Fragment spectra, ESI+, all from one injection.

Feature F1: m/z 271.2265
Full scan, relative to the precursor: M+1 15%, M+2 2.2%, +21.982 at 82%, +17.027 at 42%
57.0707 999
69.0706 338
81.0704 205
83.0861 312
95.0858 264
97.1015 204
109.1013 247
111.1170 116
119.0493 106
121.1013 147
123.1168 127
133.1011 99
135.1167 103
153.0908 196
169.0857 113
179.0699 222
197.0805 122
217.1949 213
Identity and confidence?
Composition C16H31O3+; not identified further. RT 332 s. CE 30.
Structure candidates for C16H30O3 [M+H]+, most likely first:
- 9-Oxohexadecanoic acid, CCCCCCCC(=O)CCCCCCCC(=O)O 0.24
- 10-keto palmitic acid, CCCCCCC(=O)CCCCCCCCC(=O)O 0.05
- other 0.71

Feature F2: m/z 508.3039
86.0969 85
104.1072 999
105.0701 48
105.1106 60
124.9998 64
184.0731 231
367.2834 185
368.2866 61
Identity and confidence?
Composition C24H47NO8P+; not identified further. RT 333 s. CE 30.

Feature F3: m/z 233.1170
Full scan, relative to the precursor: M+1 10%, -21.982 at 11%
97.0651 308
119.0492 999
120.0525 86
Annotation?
Tentative composition C14H17O3+. RT 351 s. CE 30.

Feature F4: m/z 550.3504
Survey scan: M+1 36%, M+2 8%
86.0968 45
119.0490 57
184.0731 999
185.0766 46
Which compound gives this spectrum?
Composition C27H53NO8P+; not identified further. RT 360 s. CE 30.

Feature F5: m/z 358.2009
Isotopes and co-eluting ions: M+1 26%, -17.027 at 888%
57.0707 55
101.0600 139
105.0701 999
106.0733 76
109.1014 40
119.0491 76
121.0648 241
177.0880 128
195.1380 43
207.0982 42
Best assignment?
Ion C21H28NO4+, likely [M+NH4]+ of C21H24O4; structure open. RT 362 s. CE 30.
Structure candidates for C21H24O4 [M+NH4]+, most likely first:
- 3,9-bis(4-methylphenyl)-2,4,8,10-tetraoxaspiro[5.5]undecane, Cc1ccc(C2OCC3(CO2)COC(c2ccc(C)cc2)OC3)cc1 0.26
- Cc1ccc(C2OC(C)C3OC(c4ccc(C)cc4)OCC3O2)cc1 0.10
- 3,9-bis(2-methylphenyl)-2,4,8,10-tetraoxaspiro[5.5]undecane, Cc1ccccc1C1OCC2(CO1)COC(c1ccccc1C)OC2 0.08
- 3,9-bis(3-methylphenyl)-2,4,8,10-tetraoxaspiro[5.5]undecane, Cc1cccc(C2OCC3(CO2)COC(c2cccc(C)c2)OC3)c1 0.08
- other 0.48

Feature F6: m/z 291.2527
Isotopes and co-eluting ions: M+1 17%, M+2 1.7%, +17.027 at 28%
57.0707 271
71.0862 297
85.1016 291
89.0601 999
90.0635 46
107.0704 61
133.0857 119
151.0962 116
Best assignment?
Ion C16H35O4+, likely [M+H]+ of C16H34O4; structure open. RT 372 s. CE 30.
Structure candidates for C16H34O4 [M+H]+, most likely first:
- 2-[2-(2-decoxyethoxy)ethoxy]ethanol, CCCCCCCCCCOCCOCCOCCO 0.50
- 2-[2-(2-decan-2-yloxyethoxy)ethoxy]ethanol, CCCCCCCCC(C)OCCOCCOCCO 0.04
- other 0.46

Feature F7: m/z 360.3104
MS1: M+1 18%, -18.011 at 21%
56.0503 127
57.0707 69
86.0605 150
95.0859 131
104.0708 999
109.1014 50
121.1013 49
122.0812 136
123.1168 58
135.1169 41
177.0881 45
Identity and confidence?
Composition C20H42NO4+; not identified further. RT 373 s. CE 30.

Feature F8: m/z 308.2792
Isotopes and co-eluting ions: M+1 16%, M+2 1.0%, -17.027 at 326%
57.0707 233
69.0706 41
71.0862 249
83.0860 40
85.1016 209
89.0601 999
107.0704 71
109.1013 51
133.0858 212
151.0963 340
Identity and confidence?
Ion C16H38NO4+, likely [M+NH4]+ of C16H34O4; structure open. RT 375 s. CE 30.
Structure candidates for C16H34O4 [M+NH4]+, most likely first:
- 2-[2-(2-decoxyethoxy)ethoxy]ethanol, CCCCCCCCCCOCCOCCOCCO 0.49
- 2-[2-[2-(8-methylnonoxy)ethoxy]ethoxy]ethanol, CC(C)CCCCCCCOCCOCCOCCO 0.14
- 2-[2-[2-(3-methylnonoxy)ethoxy]ethoxy]ethanol, CCCCCCC(C)CCOCCOCCOCCO 0.06
- 2-[2-[2-(7-methylnonoxy)ethoxy]ethoxy]ethanol, CCC(C)CCCCCCOCCOCCOCCO 0.04
- other 0.27

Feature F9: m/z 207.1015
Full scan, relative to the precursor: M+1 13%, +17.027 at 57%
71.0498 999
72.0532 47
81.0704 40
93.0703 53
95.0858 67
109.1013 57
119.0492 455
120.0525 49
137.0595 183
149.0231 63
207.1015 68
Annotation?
Ion C12H15O3+, likely [M+H]+ of C12H14O3; structure open. Likely class: Benzene and substituted derivatives. RT 381 s. CE 30.

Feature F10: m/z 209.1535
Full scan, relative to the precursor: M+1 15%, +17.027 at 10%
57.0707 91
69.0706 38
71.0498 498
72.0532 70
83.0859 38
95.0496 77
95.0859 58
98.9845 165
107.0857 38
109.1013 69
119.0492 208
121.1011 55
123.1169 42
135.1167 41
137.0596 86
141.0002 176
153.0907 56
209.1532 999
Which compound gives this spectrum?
Composition C13H21O2+; not identified further. RT 381 s. CE 30.

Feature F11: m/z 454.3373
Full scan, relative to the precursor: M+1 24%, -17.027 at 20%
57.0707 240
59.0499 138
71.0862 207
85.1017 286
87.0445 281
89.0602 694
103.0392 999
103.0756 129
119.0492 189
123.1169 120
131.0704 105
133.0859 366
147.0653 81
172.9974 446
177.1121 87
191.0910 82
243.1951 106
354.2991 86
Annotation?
Ion C22H48NO8+, likely [M+NH4]+ of C22H44O8; structure open. RT 384 s. CE 30.
Structure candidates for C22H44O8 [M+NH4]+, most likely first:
- CCCCCCCCCCOCCOCCOCCOCCOCCOCC(=O)O 0.24
- other 0.76

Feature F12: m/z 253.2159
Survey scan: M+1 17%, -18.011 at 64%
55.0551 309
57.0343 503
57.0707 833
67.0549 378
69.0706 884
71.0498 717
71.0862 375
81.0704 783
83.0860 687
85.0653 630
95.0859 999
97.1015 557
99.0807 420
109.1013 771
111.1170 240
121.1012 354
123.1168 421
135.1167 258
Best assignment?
Composition C16H29O2+; not identified further. RT 385 s. CE 30.

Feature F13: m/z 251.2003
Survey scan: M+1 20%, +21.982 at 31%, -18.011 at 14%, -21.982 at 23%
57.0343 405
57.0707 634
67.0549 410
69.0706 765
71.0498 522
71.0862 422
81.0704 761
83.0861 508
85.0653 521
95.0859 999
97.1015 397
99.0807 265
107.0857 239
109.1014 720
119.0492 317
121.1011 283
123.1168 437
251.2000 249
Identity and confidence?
Composition C16H27O2+; not identified further. RT 385 s. CE 30.

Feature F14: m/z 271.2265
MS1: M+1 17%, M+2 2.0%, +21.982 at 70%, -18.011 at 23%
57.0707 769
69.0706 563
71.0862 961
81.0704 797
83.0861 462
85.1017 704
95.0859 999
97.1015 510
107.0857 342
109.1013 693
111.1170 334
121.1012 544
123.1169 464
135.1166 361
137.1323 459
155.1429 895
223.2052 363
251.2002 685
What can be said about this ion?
Composition C16H31O3+; not identified further. RT 388 s. CE 30.

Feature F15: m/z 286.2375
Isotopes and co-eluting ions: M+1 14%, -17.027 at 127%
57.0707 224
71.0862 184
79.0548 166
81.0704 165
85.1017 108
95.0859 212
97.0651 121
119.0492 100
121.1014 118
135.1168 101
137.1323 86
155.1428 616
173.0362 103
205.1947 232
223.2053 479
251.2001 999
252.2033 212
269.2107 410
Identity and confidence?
Composition C16H32NO3+; not identified further. RT 388 s. CE 30.

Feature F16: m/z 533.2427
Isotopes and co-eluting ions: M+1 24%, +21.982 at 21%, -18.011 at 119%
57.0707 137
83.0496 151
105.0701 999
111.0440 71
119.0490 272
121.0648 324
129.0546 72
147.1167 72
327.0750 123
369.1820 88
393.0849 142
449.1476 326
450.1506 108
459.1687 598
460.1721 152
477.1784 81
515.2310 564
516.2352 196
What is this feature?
Ion C27H30FN8O3+; neutral C27H29FN8O3, RDBE 17; structure open. RT 395 s. CE 30.

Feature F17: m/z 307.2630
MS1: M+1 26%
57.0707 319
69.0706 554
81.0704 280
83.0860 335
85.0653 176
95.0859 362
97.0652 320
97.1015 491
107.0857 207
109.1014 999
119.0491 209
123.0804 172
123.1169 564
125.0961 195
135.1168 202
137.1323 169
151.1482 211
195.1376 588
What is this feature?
Ion C20H35O2+, likely [M+H]+ of C20H34O2; structure open. RT 397 s. CE 30.

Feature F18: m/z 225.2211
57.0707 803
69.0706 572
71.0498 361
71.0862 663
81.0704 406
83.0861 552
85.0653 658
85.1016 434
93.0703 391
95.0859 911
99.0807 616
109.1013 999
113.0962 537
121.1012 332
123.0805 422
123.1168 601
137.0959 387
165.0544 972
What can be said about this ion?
Ion C15H29O+, likely [M+H]+ of C15H28O; structure open. RT 398 s. CE 30.

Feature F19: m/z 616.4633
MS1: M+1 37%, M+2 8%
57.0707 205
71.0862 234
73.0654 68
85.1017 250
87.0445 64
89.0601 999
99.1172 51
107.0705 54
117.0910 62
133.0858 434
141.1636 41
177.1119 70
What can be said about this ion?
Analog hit: Polidocanol | CCCCCCCCCCCCOCCOCCOCCOCCOCCOCCOCCOCCOCCO | [M+NH4]+ | delta +15.9949 | +O. Formula C30H62O11, [M+NH4]+. Likely change: an extra oxygen (hydroxylated or oxidized form). The link is tentative. RT 399 s. CE 30.

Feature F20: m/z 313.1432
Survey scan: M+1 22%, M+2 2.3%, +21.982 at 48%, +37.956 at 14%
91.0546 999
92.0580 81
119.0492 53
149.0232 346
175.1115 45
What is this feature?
Composition C19H21O4+; not identified further. RT 403 s. CE 30.

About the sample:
Organism: Cricetulus griseus
MS platform: Thermo Q Exactive Orbitrap
Study design: Lipidomics of Golgi membrane from Chinese hamster ovary cells to detect short acyl chain phosphatidylcholines. The finding suggests how short phosphatidic acid and diacylglycerol could be generated for COPI vesicle fission. Only one run is present, so there is no comparison.
Material: Golgi membrane from CHO cells
Extract: acidified chloroform/methanol (1:2)
This injection: Golgi membrane sample; chromatography: Reversed phase; ACQUITY BEH C8 column (2.1 × 100 mm, 1.7 µm)
Title: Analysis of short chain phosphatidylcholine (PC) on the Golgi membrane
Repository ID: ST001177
